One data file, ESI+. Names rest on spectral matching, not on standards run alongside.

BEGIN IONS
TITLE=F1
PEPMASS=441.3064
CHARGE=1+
70.0654 12 C4H8N+
86.0945 19 C5H12N+
120.0789 51
166.0824 7
183.1472 23 C10H19N2O+
185.1617 20 C10H21N2O+
187.1424 7 C9H19N2O2+
211.1425 11 C11H19N2O2+
215.1377 26 C10H19N2O3+
229.1524 100 C11H21N2O3+
230.1567 11
231.1100 10 C13H15N2O2+
249.1201 8
326.2056 6
END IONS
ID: Ion C22H41N4O5+, likely [M+H]+ of C22H40N4O5; structure open. RT = 3.4 min

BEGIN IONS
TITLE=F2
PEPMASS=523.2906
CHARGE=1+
70.0643 15 C4H8N+
86.0946 16 C5H12N+
120.0779 38
155.0724 6
159.0892 9 C10H11N2+
166.0868 5
217.1316 7 C13H17N2O+
229.1513 28 C11H21N2O3+
233.1646 18
263.1367 100 C14H19N2O3+
264.1399 21
270.1062 16 C11H16N3O5+
369.1787 6
384.2051 6
END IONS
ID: Ion C29H39N4O5+, likely [M+H]+ of C29H38N4O5; structure open. RT = 4.1 min.
Possible structures for C29H38N4O5 [M+H]+ (probability): CCC(C)C(NC(=O)C(N)Cc1ccccc1)C(=O)N1CCCC1C(=O)NC(Cc1ccccc1)C(=O)O (in silico) (0.10) | CC(C)CC(NC(=O)C(N)Cc1ccccc1)C(=O)N1CCCC1C(=O)NC(Cc1ccccc1)C(=O)O (in silico) (0.09) | something else (0.81)

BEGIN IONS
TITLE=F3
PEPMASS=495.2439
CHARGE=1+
86.0951 15 C5H12N+
120.0790 78
132.1001 11 C6H14NO2+
136.0739 24
157.0952 10 C7H13N2O2+
159.0888 10 C10H11N2+
162.0882 10
166.0830 13
197.1248 20 C10H17N2O2+
207.1106 100 C11H15N2O2+
208.1145 12
235.1050 22 C12H15N2O3+
243.1319 24 C11H19N2O4+
263.1350 30 C14H19N2O3+
END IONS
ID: Ion C23H35N4O8+, likely [M+H]+ of C23H34N4O8; structure open. RT = 3.5 min.
Possible structures for C23H34N4O8 [M+H]+ (probability): CC(C)CC(NC(=O)C(CCC(=O)O)NC(=O)C(Cc1ccccc1)NC(=O)C(N)CO)C(=O)O (in silico) (0.07) | CCC(C)C(NC(=O)C(CCC(=O)O)NC(=O)C(Cc1ccccc1)NC(=O)C(N)CO)C(=O)O (in silico) (0.04) | something else (0.89)

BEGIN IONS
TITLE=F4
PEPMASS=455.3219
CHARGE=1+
70.0658 11
86.0951 33 C5H12N+
120.0767 6
151.0721 23
183.1480 11 C10H19N2O+
185.1617 10 C10H21N2O+
199.1792 25 C11H23N2O+
200.1817 4
217.0403 7
227.1706 7
229.1524 100 C11H21N2O3+
230.1523 9 C15H20NO+
245.1813 4 C12H25N2O3+
247.1304 6 C15H19O3+
END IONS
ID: The ion is C23H43N4O5+. RT = 3.8 min

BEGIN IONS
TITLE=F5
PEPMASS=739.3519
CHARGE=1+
136.0729 45
201.1211 100 C9H17N2O3+
217.0794 19
229.1156 71
251.1014 27
279.0952 14
295.1640 31
312.1537 15
330.1636 22
380.1452 14
427.1819 23 C23H27N2O6+
445.1927 45 C23H29N2O7+
580.2608 16
608.2562 18 C32H38N3O9+
END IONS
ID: Ion C33H51N6O13+, likely [M+H]+ of C33H50N6O13; structure open. RT = 3.7 min

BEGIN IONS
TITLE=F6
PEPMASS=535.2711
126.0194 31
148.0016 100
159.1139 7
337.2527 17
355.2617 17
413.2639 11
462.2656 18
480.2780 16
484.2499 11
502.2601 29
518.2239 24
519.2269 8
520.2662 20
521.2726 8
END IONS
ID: No annotation. RT = 4.0 min

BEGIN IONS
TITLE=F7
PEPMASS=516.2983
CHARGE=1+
120.0786 21
126.0199 100 C2H8NO3S+
136.0725 24
159.1131 20
208.0605 26 C7H14NO4S+
215.1365 33
237.1216 26
319.2399 24
335.2348 21
337.2510 58
338.2537 20
355.2624 28
462.2652 55 C26H40NO4S+
480.2734 25 C26H42NO5S+
END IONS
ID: C26H45NO7S, [M+H]+: taurohyocholic acid or an isomer (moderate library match). CC(CCC(=O)NCCS(=O)(=O)O)C1CCC2C3C(O)C(O)C4CC(O)CCC4(C)C3CCC12C. RT = 3.8 min

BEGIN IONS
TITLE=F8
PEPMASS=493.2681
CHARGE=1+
86.0950 10 C5H12N+
120.0784 100
121.0808 16
143.1152 8 C7H15N2O+
151.0733 8 C9H11O2+
159.0895 8 C10H11N2+
187.1056 39 C8H15N2O3+
201.1199 14 C9H17N2O3+
215.1003 13 C9H15N2O4+
229.1553 20 C16H21O+
234.1216 29 C12H16N3O2+
235.1049 12 C12H15N2O3+
263.1377 8 C14H19N2O3+
279.1673 14 C15H23N2O3+
END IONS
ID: Ion C24H37N4O7+, likely [M+H]+ of C24H36N4O7; structure open. RT = 3.6 min.
Possible structures for C24H36N4O7 [M+H]+ (probability): CC(C)CC(NC(=O)C(Cc1ccccc1)NC(=O)C(NC(=O)C(N)CC(=O)O)C(C)C)C(=O)O (in silico) (0.07) | CCC(C)C(NC(=O)C(Cc1ccccc1)NC(=O)C(NC(=O)C(N)CC(=O)O)C(C)C)C(=O)O (in silico) (0.03) | something else (0.90)

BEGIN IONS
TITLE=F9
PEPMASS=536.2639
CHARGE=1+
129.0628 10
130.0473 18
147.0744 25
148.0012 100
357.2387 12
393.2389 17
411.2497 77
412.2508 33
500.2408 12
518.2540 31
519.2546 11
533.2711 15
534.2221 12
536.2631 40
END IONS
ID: Ion C26H43NNaO7S+, likely [M+Na]+ of C26H43NO7S; structure open. Likely class: Steroids and steroid derivatives. RT = 4.1 min.
Possible structures for C26H43NO7S [M+Na]+ (probability): CC(CCC(=O)NCCS(=O)(=O)O)C1CCC2C3C(OO)C=C4CC(O)CCC4(C)C3CCC12C (in silico) (0.07) | CC(CCC(=O)NCCS(=O)(=O)O)C1C=CC2C3C(O)C(O)C4CC(O)CCC4(C)C3CCC12C (in silico) (0.04) | CC(CCC(=O)NCCS(=O)(=O)O)C1CCC2C3C(O)C=C4CC(O)CCC4(C)C3CC(O)C12C (in silico) (0.04) | something else (0.85)

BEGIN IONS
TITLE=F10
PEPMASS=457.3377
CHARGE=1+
86.0949 52 C5H12N+
120.0777 10
132.1006 10 C6H14NO2+
159.0889 9 C10H11N2+
177.0517 7 C10H9O3+
183.1472 8 C10H19N2O+
185.1629 100 C10H21N2O+
186.1644 8
199.1780 40 C11H23N2O+
213.1581 37 C11H21N2O2+
227.1731 24 C12H23N2O2+
229.1149 10 C10H17N2O4+
231.1665 10 C11H23N2O3+
245.1827 33 C12H25N2O3+
END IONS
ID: Ion C23H45N4O5+, likely [M+H]+ of C23H44N4O5; structure open. RT = 3.8 min

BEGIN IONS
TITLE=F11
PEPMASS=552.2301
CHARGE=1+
70.0644 2 C4H8N+
120.0778 6
148.0036 2 C4H3FNO4+
219.1509 2 C15H20F+
227.0997 2
227.1752 2 C17H23+
285.0794 3 C19H10FN2+
379.1133 2
411.2455 2
516.2140 2 C27H27FN7O3+
534.2195 6 C27H29FN7O4+
535.2128 2
536.2398 3
552.2307 100 C27H31FN7O5+ (precursor)
END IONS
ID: Level 4: C27H30FN7O5 | [M+H]+. RT = 4.1 min

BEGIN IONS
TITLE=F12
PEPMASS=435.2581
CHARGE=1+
70.0642 6 C4H8N+
86.0957 32 C5H12N+
120.0783 100
121.0814 9
129.0994 6
143.1165 9 C7H15N2O+
177.0997 86 C10H13N2O+
178.1017 10
185.1607 5
205.0939 21 C11H13N2O2+
229.1523 43 C11H21N2O3+
230.1526 6 C15H20NO+
231.1679 12 C11H23N2O3+
233.1621 7 C14H21N2O+
END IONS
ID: Ion C22H35N4O5+, likely [M+H]+ of C22H34N4O5; structure open. RT = 3.6 min.
Possible structures for C22H34N4O5 [M+H]+ (probability): CC(C)CC(NC(=O)C(Cc1ccccc1)NC(=O)CN)C(=O)NC(C(=O)O)C(C)C (in silico) (0.18) | something else (0.82)

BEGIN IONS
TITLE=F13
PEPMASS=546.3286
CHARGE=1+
70.0639 4
120.0792 17
159.0884 3
183.1465 4
191.1159 36 C11H15N2O+
192.1185 5
219.1109 28 C12H15N2O2+
220.1130 4
229.1523 100 C11H21N2O3+
230.1556 12
END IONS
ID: The ion is C28H44N5O6+. RT = 3.7 min

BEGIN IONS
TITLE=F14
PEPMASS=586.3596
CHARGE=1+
70.0650 5 C4H8N+
86.0937 6
120.0780 17
183.1467 20 C10H19N2O+
211.1419 28 C11H19N2O2+
217.1304 13 C13H17N2O+
229.1525 100 C11H21N2O3+
230.1552 18
245.1243 11
343.1643 19 C19H23N2O4+
358.2118 12 C20H28N3O3+
376.2235 12 C25H30NO2+
473.2738 7
586.3594 18 C31H48N5O6+ (precursor)
END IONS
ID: Ion C31H48N5O6+, likely [M+H]+ of C31H47N5O6; structure open. Likely class: Polypeptides. RT = 4.1 min

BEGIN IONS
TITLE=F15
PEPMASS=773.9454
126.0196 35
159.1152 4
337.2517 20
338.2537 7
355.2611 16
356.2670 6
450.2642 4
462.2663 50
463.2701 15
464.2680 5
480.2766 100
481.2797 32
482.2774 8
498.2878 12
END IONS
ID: No confident match or formula. RT = 4.0 min

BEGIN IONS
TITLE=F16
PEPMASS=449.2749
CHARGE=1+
86.0951 12 C5H12N+
120.0788 100
121.0816 9
132.0962 6
143.1163 14 C7H15N2O+
159.0885 19
170.0586 5 C11H8NO+
171.1093 9
177.1006 21 C10H13N2O+
205.0948 4 C11H13N2O2+
233.1578 5 C9H21N4O3+
263.1378 6 C14H19N2O3+
273.1435 5
279.1700 13 C20H23O+
END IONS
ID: Ion C23H37N4O5+, likely [M+H]+ of C23H36N4O5; structure open. Likely class: Polypeptides. RT = 3.9 min

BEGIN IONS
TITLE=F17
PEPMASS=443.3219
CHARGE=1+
86.0951 56 C5H12N+
120.0783 100
130.0618 13
136.0726 47
159.0890 23 C10H11N2+
166.0863 11
170.0583 22 C11H8NO+
171.1459 15 C9H19N2O+
183.1483 18 C10H19N2O+
185.1624 57 C10H21N2O+
213.1555 31
229.1531 16 C11H21N2O3+
231.1684 28 C11H23N2O3+
249.1257 15
END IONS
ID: Ion C22H43N4O5+, likely [M+H]+ of C22H42N4O5; structure open. RT = 3.5 min

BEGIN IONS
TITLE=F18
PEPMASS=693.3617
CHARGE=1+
120.0774 11
169.0941 24
217.1320 18 C13H17N2O+
245.1263 46 C14H17N2O2+
268.1630 24 C13H22N3O3+
279.1314 93
280.1361 10
316.1631 100 C17H22N3O3+
317.1681 18
387.2376 52
388.2393 13
415.2336 56 C27H31N2O2+
416.2326 11 C19H34N3O7+
693.3607 31 C36H49N6O8+ (precursor)
END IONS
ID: Ion C36H49N6O8+, likely [M+H]+ of C36H48N6O8; structure open. RT = 3.6 min.
Possible structures for C36H48N6O8 [M+H]+ (probability): CC(NC(=O)C1CCCN1C(=O)C(N)Cc1ccccc1)C(=O)NC(C(=O)N1CCCC1C(=O)NC(Cc1ccc(O)cc1)C(=O)O)C(C)C (in silico) (0.19) | something else (0.81)

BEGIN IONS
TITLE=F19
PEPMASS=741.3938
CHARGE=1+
187.1053 40 C8H15N2O3+
242.1106 13
256.1407 40 C15H18N3O+
274.1380 37
282.1786 13 C14H24N3O3+
284.1373 56 C16H18N3O2+
353.1602 17
371.1694 100
372.1735 24
442.2062 17
555.2924 46
556.2957 17
557.2718 74
558.2740 28
END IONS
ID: Ion C36H53N8O9+, likely [M+H]+ of C36H52N8O9; structure open. Likely class: Polypeptides. RT = 3.6 min

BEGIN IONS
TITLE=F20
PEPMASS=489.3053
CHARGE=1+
70.0639 8 C4H8N+
86.0958 11 C5H12N+
120.0782 28
159.0889 28 C10H11N2+
187.0834 5 C11H11N2O+
199.1040 4 C9H15N2O3+
229.1529 100 C11H21N2O3+
230.1554 16
233.1633 19 C14H21N2O+
235.1074 7
244.1051 5 C13H14N3O2+
261.1571 6 C15H21N2O2+
272.1736 8 C16H22N3O+
358.1922 5
END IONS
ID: Ion C26H41N4O5+, likely [M+H]+ of C26H40N4O5; structure open. RT = 3.9 min.
Possible structures for C26H40N4O5 [M+H]+ (probability): CCC(C)C(NC(=O)C1CCCN1C(=O)C(NC(=O)C(N)Cc1ccccc1)C(C)CC)C(=O)O (in silico) (0.07) | CCC(C)C(NC(=O)C1CCCN1C(=O)C(CC(C)C)NC(=O)C(N)Cc1ccccc1)C(=O)O (in silico) (0.05) | CCC(C)C(NC(=O)C(N)Cc1ccccc1)C(=O)N1CCCC1C(=O)NC(CC(C)C)C(=O)O (in silico) (0.04) | something else (0.84)

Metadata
Sample origin: Mus musculus
Instrument: impact
Preparation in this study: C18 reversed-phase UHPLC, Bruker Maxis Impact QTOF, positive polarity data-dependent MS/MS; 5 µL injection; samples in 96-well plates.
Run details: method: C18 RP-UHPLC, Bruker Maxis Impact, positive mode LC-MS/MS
Tags: GNPS, Metabolomics, mus musculus
